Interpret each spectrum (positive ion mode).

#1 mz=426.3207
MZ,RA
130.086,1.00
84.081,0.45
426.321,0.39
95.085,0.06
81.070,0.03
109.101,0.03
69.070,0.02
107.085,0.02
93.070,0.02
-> Tentative composition C24H44NO5+. Class: Carboxylic acids and derivatives. RT = 5.1 min.
Assigned peaks: 84.081: C5H10N+ | 95.085: C7H11+ | 130.086: C6H12NO2+ | 426.321: C24H44NO5+ (precursor)

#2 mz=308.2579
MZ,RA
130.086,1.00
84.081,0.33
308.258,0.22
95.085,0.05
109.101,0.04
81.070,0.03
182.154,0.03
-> Composition C19H34NO2+; not identified further. Class: Carboxylic acids and derivatives. RT = 5.2 min.
Assigned peaks: 84.081: C5H10N+ | 95.085: C7H11+ | 109.101: C8H13+ | 130.086: C6H12NO2+ | 308.258: C19H34NO2+ (precursor)

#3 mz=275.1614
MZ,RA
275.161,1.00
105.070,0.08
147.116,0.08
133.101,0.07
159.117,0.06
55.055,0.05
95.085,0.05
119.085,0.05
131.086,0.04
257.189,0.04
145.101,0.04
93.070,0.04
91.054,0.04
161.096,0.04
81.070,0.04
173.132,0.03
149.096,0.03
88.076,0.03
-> Composition C15H24NaO3+; not identified further. Another ion of the same compound would help confirm this. RT = 5.2 min.
Assigned peaks: 55.055: C4H7+ | 81.070: C6H9+ | 91.054: C7H7+ | 93.070: C7H9+ | 95.085: C7H11+ | 105.070: C8H9+ | 119.085: C9H11+ | 131.086: C10H11+ | 133.101: C10H13+ | 145.101: C11H13+ | 147.116: C11H15+ | 149.096: C10H13O+ | 159.117: C12H15+ | 161.096: C11H13O+ | 173.132: C13H17+ | 275.161: C15H24NaO3+ (precursor)

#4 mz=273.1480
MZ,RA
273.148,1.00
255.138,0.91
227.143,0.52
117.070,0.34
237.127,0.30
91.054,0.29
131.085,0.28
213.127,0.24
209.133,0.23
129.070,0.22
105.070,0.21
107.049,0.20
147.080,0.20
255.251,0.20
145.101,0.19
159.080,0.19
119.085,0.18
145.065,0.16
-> Composition C17H21O3+; not identified further. RT = 5.2 min.
Assigned peaks: 91.054: C7H7+ | 105.070: C8H9+ | 107.049: C7H7O+ | 117.070: C9H9+ | 119.085: C9H11+ | 129.070: C10H9+ | 131.085: C10H11+ | 145.065: C10H9O+ | 145.101: C11H13+ | 147.080: C10H11O+ | 159.080: C11H11O+ | 209.133: C16H17+ | 213.127: C15H17O+ | 227.143: C16H19O+ | 237.127: C17H17O+ | 255.138: C17H19O2+ | 273.148: C17H21O3+ (precursor)

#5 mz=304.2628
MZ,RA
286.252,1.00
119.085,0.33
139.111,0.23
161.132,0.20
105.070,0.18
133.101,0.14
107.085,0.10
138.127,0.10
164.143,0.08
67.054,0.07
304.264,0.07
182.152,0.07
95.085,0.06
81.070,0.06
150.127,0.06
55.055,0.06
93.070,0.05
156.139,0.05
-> Ion C20H34NO+, likely [M+H]+ of C20H33NO; structure open. RT = 5.3 min.
Assigned peaks: 55.055: C4H7+ | 67.054: C5H7+ | 81.070: C6H9+ | 93.070: C7H9+ | 95.085: C7H11+ | 105.070: C8H9+ | 107.085: C8H11+ | 119.085: C9H11+ | 133.101: C10H13+ | 138.127: C9H16N+ | 139.111: C9H15O+ | 150.127: C10H16N+ | 156.139: C9H18NO+ | 161.132: C12H17+ | 164.143: C11H18N+ | 286.252: C20H32N+ | 304.264: C20H34NO+ (precursor)

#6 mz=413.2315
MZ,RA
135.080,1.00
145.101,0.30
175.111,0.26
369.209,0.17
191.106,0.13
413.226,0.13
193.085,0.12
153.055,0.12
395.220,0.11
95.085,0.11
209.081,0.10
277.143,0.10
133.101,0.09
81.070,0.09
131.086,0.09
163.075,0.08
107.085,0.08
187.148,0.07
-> Composition C25H33O5+; not identified further. RT = 5.4 min.
Assigned peaks: 81.070: C6H9+ | 95.085: C7H11+ | 107.085: C8H11+ | 131.086: C10H11+ | 133.101: C10H13+ | 135.080: C9H11O+ | 145.101: C11H13+ | 153.055: C8H9O3+ | 163.075: C10H11O2+ | 175.111: C12H15O+ | 187.148: C14H19+ | 191.106: C12H15O2+ | 193.085: C11H13O3+ | 209.081: C11H13O4+ | 277.143: C16H21O4+ | 395.220: C25H31O4+

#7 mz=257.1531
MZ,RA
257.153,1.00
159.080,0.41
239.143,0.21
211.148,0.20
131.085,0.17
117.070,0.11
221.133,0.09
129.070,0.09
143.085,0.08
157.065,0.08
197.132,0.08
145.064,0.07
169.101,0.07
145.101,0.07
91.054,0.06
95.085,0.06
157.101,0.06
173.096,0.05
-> Composition C17H21O2+; not identified further. RT = 5.4 min.
Assigned peaks: 91.054: C7H7+ | 95.085: C7H11+ | 117.070: C9H9+ | 129.070: C10H9+ | 131.085: C10H11+ | 143.085: C11H11+ | 145.064: C10H9O+ | 145.101: C11H13+ | 157.065: C11H9O+ | 157.101: C12H13+ | 159.080: C11H11O+ | 169.101: C13H13+ | 173.096: C12H13O+ | 197.132: C15H17+ | 211.148: C16H19+ | 221.133: C17H17+ | 239.143: C17H19O+ | 257.153: C17H21O2+ (precursor)

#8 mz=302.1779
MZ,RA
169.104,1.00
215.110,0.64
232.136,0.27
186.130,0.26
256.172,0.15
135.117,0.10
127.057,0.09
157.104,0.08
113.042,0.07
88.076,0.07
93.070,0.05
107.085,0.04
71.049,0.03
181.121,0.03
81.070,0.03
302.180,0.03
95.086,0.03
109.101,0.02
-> Ion C15H28NO3S+, likely [M+H]+ of C15H27NO3S; structure open. Class: Carboxylic acids and derivatives. RT = 5.5 min.
Assigned peaks: 88.076: C4H10NO+ | 93.070: C7H9+ | 113.042: C6H9S+ | 127.057: C7H11S+ | 135.117: C10H15+ | 157.104: C9H17S+ | 169.104: C10H17S+ | 186.130: C10H20NS+ | 215.110: C11H19O2S+ | 232.136: C11H22NO2S+ | 256.172: C14H26NOS+ | 302.180: C15H28NO3S+ (precursor)

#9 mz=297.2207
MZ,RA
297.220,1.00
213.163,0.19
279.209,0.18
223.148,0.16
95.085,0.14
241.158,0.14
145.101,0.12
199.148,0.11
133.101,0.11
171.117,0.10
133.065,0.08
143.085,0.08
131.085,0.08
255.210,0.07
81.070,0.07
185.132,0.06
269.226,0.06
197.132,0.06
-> Composition C21H29O+; not identified further. RT = 5.5 min.
Assigned peaks: 81.070: C6H9+ | 95.085: C7H11+ | 131.085: C10H11+ | 133.065: C9H9O+ | 133.101: C10H13+ | 143.085: C11H11+ | 145.101: C11H13+ | 171.117: C13H15+ | 185.132: C14H17+ | 197.132: C15H17+ | 199.148: C15H19+ | 213.163: C16H21+ | 223.148: C17H19+ | 241.158: C17H21O+ | 255.210: C19H27+ | 269.226: C20H29+ | 297.220: C21H29O+ (precursor)

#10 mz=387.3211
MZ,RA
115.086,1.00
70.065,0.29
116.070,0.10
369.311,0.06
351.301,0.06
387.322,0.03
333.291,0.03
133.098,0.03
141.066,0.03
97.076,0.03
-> C21H42N2O4, [M+H]+: 3-hydroxyhexadecanoyl ornithine or an isomer (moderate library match). C(O)(CCCCCCCCCCCCC)CC(=O)NC(CCCN)C(=O)O Ambiguous: (3-hydroxypentadecanoyl)lysine fits too. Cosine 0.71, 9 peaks. RT = 5.5 min.
Assigned peaks: 70.065: C4H8N+ | 115.086: C5H11N2O+ | 116.070: C5H10NO2+ | 133.098: C5H13N2O2+ | 351.301: C21H39N2O2+ | 369.311: C21H41N2O3+ | 387.322: C21H43N2O4+ (precursor)

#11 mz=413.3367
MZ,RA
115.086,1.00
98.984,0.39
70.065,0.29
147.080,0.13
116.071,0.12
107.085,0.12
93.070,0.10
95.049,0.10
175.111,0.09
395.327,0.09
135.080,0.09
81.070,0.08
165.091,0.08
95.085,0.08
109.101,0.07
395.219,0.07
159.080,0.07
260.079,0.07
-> Ion C23H45N2O4+, likely [M+H]+ of C23H44N2O4; structure open. RT = 5.7 min.
Assigned peaks: 70.065: C4H8N+ | 81.070: C6H9+ | 93.070: C7H9+ | 95.049: C6H7O+ | 95.085: C7H11+ | 107.085: C8H11+ | 109.101: C8H13+ | 115.086: C5H11N2O+ | 116.071: C5H10NO2+ | 135.080: C9H11O+ | 147.080: C10H11O+ | 159.080: C11H11O+ | 165.091: C10H13O2+ | 175.111: C12H15O+ | 395.327: C23H43N2O3+

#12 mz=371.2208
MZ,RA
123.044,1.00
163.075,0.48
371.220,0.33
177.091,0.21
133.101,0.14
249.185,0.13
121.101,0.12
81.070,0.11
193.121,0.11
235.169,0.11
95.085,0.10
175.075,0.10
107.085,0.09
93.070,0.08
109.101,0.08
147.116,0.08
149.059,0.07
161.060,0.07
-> Tentative composition C23H31O4+. RT = 5.7 min.
Assigned peaks: 81.070: C6H9+ | 93.070: C7H9+ | 95.085: C7H11+ | 107.085: C8H11+ | 109.101: C8H13+ | 121.101: C9H13+ | 123.044: C7H7O2+ | 133.101: C10H13+ | 147.116: C11H15+ | 149.059: C9H9O2+ | 161.060: C10H9O2+ | 163.075: C10H11O2+ | 175.075: C11H11O2+ | 177.091: C11H13O2+ | 193.121: C12H17O2+ | 235.169: C15H23O2+ | 249.185: C16H25O2+ | 371.220: C23H31O4+ (precursor)

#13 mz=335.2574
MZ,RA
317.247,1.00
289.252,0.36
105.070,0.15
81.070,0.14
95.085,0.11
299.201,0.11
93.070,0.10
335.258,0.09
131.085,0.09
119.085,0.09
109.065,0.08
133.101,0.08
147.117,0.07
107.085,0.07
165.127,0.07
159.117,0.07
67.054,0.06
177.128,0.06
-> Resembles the [M+H-2H2O]+ spectrum of FA 18:2;O3 (m/z 293.2111); the precursor differs by +C3H6. That gives C21H35O3+. The formula is firmer than the structure. RT = 5.8 min.
Assigned peaks: 67.054: C5H7+ | 81.070: C6H9+ | 93.070: C7H9+ | 95.085: C7H11+ | 105.070: C8H9+ | 107.085: C8H11+ | 109.065: C7H9O+ | 119.085: C9H11+ | 131.085: C10H11+ | 133.101: C10H13+ | 147.117: C11H15+ | 159.117: C12H15+ | 165.127: C11H17O+ | 177.128: C12H17O+ | 289.252: C20H33O+ | 317.247: C21H33O2+ | 335.258: C21H35O3+ (precursor)

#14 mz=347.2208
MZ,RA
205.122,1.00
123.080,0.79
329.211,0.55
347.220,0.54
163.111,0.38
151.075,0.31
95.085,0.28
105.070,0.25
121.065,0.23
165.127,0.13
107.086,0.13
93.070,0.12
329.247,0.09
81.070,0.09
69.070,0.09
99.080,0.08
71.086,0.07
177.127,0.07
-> Composition C21H31O4+; not identified further. RT = 5.8 min.
Assigned peaks: 69.070: C5H9+ | 71.086: C5H11+ | 81.070: C6H9+ | 93.070: C7H9+ | 95.085: C7H11+ | 99.080: C6H11O+ | 105.070: C8H9+ | 107.086: C8H11+ | 121.065: C8H9O+ | 123.080: C8H11O+ | 151.075: C9H11O2+ | 163.111: C11H15O+ | 165.127: C11H17O+ | 177.127: C12H17O+ | 205.122: C13H17O2+ | 329.211: C21H29O3+ | 347.220: C21H31O4+ (precursor)

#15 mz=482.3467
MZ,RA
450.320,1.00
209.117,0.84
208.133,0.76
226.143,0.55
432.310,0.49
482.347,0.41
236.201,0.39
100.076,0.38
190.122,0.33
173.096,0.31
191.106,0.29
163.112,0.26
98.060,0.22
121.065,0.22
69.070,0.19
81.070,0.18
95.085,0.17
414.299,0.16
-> Tentative composition C27H48NO6+. RT = 5.8 min.
Assigned peaks: 69.070: C5H9+ | 81.070: C6H9+ | 95.085: C7H11+ | 98.060: C5H8NO+ | 100.076: C5H10NO+ | 121.065: C8H9O+ | 163.112: C11H15O+ | 173.096: C12H13O+ | 190.122: C12H16NO+ | 191.106: C12H15O2+ | 208.133: C12H18NO2+ | 209.117: C12H17O3+ | 226.143: C12H20NO3+ | 236.201: C15H26NO+ | 414.299: C26H40NO3+ | 432.310: C26H42NO4+ | 450.320: C26H44NO5+ | 482.347: C27H48NO6+ (precursor)

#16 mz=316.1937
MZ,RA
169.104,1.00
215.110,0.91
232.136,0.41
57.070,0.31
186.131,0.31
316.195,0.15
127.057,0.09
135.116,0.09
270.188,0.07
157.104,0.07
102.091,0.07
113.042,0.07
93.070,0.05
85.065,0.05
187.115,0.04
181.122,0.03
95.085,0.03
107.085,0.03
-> Ion C16H30NO3S+, likely [M+H]+ of C16H29NO3S; structure open. RT = 5.8 min.
Assigned peaks: 57.070: C4H9+ | 85.065: C5H9O+ | 93.070: C7H9+ | 102.091: C5H12NO+ | 113.042: C6H9S+ | 127.057: C7H11S+ | 135.116: C10H15+ | 157.104: C9H17S+ | 169.104: C10H17S+ | 186.131: C10H20NS+ | 215.110: C11H19O2S+ | 232.136: C11H22NO2S+ | 270.188: C15H28NOS+ | 316.195: C16H30NO3S+ (precursor)

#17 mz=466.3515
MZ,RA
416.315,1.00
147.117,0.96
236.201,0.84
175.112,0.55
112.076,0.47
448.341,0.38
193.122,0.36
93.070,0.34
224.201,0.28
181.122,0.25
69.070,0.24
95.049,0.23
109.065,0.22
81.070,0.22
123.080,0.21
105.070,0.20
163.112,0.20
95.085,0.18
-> Composition C27H48NO5+; not identified further. RT = 5.9 min.
Assigned peaks: 69.070: C5H9+ | 81.070: C6H9+ | 93.070: C7H9+ | 95.049: C6H7O+ | 95.085: C7H11+ | 105.070: C8H9+ | 109.065: C7H9O+ | 112.076: C6H10NO+ | 123.080: C8H11O+ | 147.117: C11H15+ | 163.112: C11H15O+ | 175.112: C12H15O+ | 181.122: C11H17O2+ | 193.122: C12H17O2+ | 224.201: C14H26NO+ | 236.201: C15H26NO+ | 416.315: C26H42NO3+ | 448.341: C27H46NO4+

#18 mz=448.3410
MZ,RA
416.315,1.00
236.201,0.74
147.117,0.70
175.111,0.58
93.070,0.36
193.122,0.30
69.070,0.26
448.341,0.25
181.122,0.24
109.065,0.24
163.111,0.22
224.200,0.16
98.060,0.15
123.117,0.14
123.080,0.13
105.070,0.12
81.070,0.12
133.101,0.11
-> Composition C27H46NO4+; not identified further. RT = 5.9 min.
Assigned peaks: 69.070: C5H9+ | 81.070: C6H9+ | 93.070: C7H9+ | 98.060: C5H8NO+ | 105.070: C8H9+ | 109.065: C7H9O+ | 123.080: C8H11O+ | 123.117: C9H15+ | 133.101: C10H13+ | 147.117: C11H15+ | 163.111: C11H15O+ | 175.111: C12H15O+ | 181.122: C11H17O2+ | 193.122: C12H17O2+ | 224.200: C14H26NO+ | 236.201: C15H26NO+ | 416.315: C26H42NO3+ | 448.341: C27H46NO4+ (precursor)

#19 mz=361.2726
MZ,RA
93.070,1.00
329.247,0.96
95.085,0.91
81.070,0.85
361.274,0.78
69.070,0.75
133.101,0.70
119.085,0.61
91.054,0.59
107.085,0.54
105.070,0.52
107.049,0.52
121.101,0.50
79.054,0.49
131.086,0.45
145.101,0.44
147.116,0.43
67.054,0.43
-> Composition C23H37O3+; not identified further. RT = 6.0 min.
Assigned peaks: 67.054: C5H7+ | 69.070: C5H9+ | 79.054: C6H7+ | 81.070: C6H9+ | 91.054: C7H7+ | 93.070: C7H9+ | 95.085: C7H11+ | 105.070: C8H9+ | 107.049: C7H7O+ | 107.085: C8H11+ | 119.085: C9H11+ | 121.101: C9H13+ | 131.086: C10H11+ | 133.101: C10H13+ | 145.101: C11H13+ | 147.116: C11H15+ | 329.247: C22H33O2+ | 361.274: C23H37O3+ (precursor)

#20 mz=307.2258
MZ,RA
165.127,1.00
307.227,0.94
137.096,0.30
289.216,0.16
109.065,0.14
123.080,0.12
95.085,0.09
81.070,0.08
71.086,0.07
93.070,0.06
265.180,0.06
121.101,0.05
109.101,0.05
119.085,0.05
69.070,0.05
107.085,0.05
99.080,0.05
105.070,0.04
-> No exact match. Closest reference: FA 18:3;O ([M+H-H2O]+ 277.2162), shifted by +30.0106 (+CH2O). That gives C19H31O3+. Treat the relationship as a lead only. RT = 6.1 min.
Assigned peaks: 69.070: C5H9+ | 71.086: C5H11+ | 81.070: C6H9+ | 93.070: C7H9+ | 95.085: C7H11+ | 99.080: C6H11O+ | 105.070: C8H9+ | 107.085: C8H11+ | 109.065: C7H9O+ | 109.101: C8H13+ | 119.085: C9H11+ | 121.101: C9H13+ | 123.080: C8H11O+ | 137.096: C9H13O+ | 165.127: C11H17O+ | 265.180: C16H25O3+ | 289.216: C19H29O2+ | 307.227: C19H31O3+ (precursor)

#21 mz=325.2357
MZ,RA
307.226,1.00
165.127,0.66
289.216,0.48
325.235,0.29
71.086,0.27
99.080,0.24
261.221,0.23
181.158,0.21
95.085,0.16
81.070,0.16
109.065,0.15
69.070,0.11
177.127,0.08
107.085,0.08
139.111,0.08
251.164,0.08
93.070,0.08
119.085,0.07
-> Level 3: related to FA 18:2;O, with +CO (+27.9949 Da). Ion C19H33O4+, neutral C19H32O4. The link is tentative. RT = 6.1 min.
Assigned peaks: 81.070: C6H9+ | 93.070: C7H9+ | 95.085: C7H11+ | 99.080: C6H11O+ | 107.085: C8H11+ | 109.065: C7H9O+ | 119.085: C9H11+ | 139.111: C9H15O+ | 165.127: C11H17O+ | 177.127: C12H17O+ | 181.158: C12H21O+ | 251.164: C15H23O3+ | 261.221: C18H29O+ | 289.216: C19H29O2+ | 307.226: C19H31O3+ | 325.235: C19H33O4+ (precursor)

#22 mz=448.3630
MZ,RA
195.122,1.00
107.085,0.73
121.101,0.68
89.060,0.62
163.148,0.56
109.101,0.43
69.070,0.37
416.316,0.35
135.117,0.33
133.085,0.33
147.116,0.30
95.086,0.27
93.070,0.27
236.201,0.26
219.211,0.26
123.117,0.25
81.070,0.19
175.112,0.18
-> Composition C24H50NO6+; not identified further. RT = 6.2 min.
Assigned peaks: 69.070: C5H9+ | 81.070: C6H9+ | 93.070: C7H9+ | 95.086: C7H11+ | 107.085: C8H11+ | 109.101: C8H13+ | 121.101: C9H13+ | 123.117: C9H15+ | 135.117: C10H15+ | 147.116: C11H15+ | 163.148: C12H19+ | 175.112: C12H15O+ | 195.122: C8H19O5+ | 219.211: C16H27+ | 236.201: C15H26NO+

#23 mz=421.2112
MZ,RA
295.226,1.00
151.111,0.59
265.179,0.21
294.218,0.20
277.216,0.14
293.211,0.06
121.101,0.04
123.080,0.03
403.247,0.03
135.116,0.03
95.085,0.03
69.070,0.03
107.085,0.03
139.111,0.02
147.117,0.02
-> No annotation. RT = 6.3 min

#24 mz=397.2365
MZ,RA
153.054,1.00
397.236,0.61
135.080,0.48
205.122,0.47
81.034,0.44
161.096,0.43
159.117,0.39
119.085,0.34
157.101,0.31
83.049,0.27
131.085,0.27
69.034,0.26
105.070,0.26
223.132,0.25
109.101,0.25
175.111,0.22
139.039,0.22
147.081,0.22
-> Composition C25H33O4+; not identified further. Class: Prenol lipids. RT = 6.4 min.
Assigned peaks: 69.034: C4H5O+ | 81.034: C5H5O+ | 83.049: C5H7O+ | 105.070: C8H9+ | 109.101: C8H13+ | 119.085: C9H11+ | 131.085: C10H11+ | 135.080: C9H11O+ | 139.039: C7H7O3+ | 147.081: C10H11O+ | 153.054: C8H9O3+ | 157.101: C12H13+ | 159.117: C12H15+ | 161.096: C11H13O+ | 175.111: C12H15O+ | 205.122: C13H17O2+ | 223.132: C13H19O3+ | 397.236: C25H33O4+ (precursor)

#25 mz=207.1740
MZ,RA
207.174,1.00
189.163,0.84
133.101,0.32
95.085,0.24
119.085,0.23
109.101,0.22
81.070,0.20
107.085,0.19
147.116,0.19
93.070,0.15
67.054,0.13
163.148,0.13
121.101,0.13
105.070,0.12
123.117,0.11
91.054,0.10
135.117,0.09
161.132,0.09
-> Composition C14H23O+; not identified further. RT = 6.4 min.
Assigned peaks: 67.054: C5H7+ | 81.070: C6H9+ | 91.054: C7H7+ | 93.070: C7H9+ | 95.085: C7H11+ | 105.070: C8H9+ | 107.085: C8H11+ | 109.101: C8H13+ | 119.085: C9H11+ | 121.101: C9H13+ | 123.117: C9H15+ | 133.101: C10H13+ | 135.117: C10H15+ | 147.116: C11H15+ | 161.132: C12H17+ | 163.148: C12H19+ | 189.163: C14H21+ | 207.174: C14H23O+ (precursor)

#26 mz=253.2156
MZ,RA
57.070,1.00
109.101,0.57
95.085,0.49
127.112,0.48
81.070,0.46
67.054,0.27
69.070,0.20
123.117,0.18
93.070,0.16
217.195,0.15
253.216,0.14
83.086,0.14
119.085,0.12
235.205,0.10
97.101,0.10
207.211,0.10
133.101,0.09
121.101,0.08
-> Composition C16H29O2+; not identified further. RT = 6.5 min.
Assigned peaks: 57.070: C4H9+ | 67.054: C5H7+ | 69.070: C5H9+ | 81.070: C6H9+ | 83.086: C6H11+ | 93.070: C7H9+ | 95.085: C7H11+ | 97.101: C7H13+ | 109.101: C8H13+ | 119.085: C9H11+ | 121.101: C9H13+ | 123.117: C9H15+ | 127.112: C8H15O+ | 133.101: C10H13+ | 207.211: C15H27+ | 217.195: C16H25+ | 235.205: C16H27O+ | 253.216: C16H29O2+ (precursor)

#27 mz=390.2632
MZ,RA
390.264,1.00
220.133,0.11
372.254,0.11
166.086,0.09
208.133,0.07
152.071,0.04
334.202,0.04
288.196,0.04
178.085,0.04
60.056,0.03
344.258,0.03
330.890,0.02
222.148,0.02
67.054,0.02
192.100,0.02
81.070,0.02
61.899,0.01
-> Ion C23H36NO4+, likely [M+H]+ of C23H35NO4; structure open. RT = 6.6 min.
Assigned peaks: 67.054: C5H7+ | 81.070: C6H9+ | 152.071: C8H10NO2+ | 166.086: C9H12NO2+ | 178.085: C10H12NO2+ | 208.133: C12H18NO2+ | 220.133: C13H18NO2+ | 222.148: C13H20NO2+ | 288.196: C18H26NO2+ | 344.258: C22H34NO2+ | 372.254: C23H34NO3+ | 390.264: C23H36NO4+ (precursor)

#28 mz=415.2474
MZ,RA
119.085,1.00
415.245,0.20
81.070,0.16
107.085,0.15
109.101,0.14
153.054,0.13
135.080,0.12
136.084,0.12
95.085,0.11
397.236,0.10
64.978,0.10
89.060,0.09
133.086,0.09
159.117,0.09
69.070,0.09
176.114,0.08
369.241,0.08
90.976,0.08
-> Composition C25H35O5+; not identified further. RT = 6.7 min.
Assigned peaks: 69.070: C5H9+ | 81.070: C6H9+ | 95.085: C7H11+ | 107.085: C8H11+ | 109.101: C8H13+ | 119.085: C9H11+ | 135.080: C9H11O+ | 153.054: C8H9O3+ | 159.117: C12H15+ | 369.241: C24H33O3+ | 397.236: C25H33O4+ | 415.245: C25H35O5+ (precursor)

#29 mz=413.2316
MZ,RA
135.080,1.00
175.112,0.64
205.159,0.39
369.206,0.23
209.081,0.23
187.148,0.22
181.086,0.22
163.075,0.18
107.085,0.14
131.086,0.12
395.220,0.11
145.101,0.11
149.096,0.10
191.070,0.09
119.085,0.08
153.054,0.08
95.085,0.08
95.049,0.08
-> Composition C25H33O5+; not identified further. RT = 6.7 min.
Assigned peaks: 95.049: C6H7O+ | 95.085: C7H11+ | 107.085: C8H11+ | 119.085: C9H11+ | 131.086: C10H11+ | 135.080: C9H11O+ | 145.101: C11H13+ | 149.096: C10H13O+ | 153.054: C8H9O3+ | 163.075: C10H11O2+ | 175.112: C12H15O+ | 181.086: C10H13O3+ | 187.148: C14H19+ | 191.070: C11H11O3+ | 205.159: C14H21O+ | 209.081: C11H13O4+ | 369.206: C23H29O4+ | 395.220: C25H31O4+

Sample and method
Source given for the study: environmental samples
MS platform: Q Exactive
Method: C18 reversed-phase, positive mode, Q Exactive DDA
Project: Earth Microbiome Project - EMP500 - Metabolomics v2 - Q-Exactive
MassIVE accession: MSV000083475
